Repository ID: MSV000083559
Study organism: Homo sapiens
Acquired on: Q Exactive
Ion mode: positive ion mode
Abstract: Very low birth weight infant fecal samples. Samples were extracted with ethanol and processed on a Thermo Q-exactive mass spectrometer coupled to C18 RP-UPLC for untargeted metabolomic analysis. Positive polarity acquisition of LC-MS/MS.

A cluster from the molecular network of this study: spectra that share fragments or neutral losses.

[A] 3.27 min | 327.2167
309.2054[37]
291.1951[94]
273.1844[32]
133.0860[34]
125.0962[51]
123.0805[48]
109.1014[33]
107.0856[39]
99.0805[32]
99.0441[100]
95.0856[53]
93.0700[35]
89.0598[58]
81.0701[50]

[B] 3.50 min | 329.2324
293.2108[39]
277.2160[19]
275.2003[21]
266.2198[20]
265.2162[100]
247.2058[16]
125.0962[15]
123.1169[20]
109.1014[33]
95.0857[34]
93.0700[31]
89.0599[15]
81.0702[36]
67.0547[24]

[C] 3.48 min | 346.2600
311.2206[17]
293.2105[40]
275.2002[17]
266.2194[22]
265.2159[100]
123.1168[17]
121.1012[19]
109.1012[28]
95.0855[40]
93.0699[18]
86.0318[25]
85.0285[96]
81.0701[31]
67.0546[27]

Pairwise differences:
C vs B: delta m/z 17.0276, +H3N
B vs A: delta m/z 2.0157, +H2

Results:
C: Lipid: CAR 11:0;O (C18H35NO5, [M+H]+).
B: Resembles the [M+H]+ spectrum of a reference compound (O=C(O)CCCCCCCCCCC(=O)CCCCC(=O)O, m/z 315.2166); the precursor differs by +CH2. (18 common, 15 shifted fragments) Formula C18H32O5, [M+H]+. The link is tentative.
A: Ion C18H31O5+, likely [M+H]+ of C18H30O5; structure open.
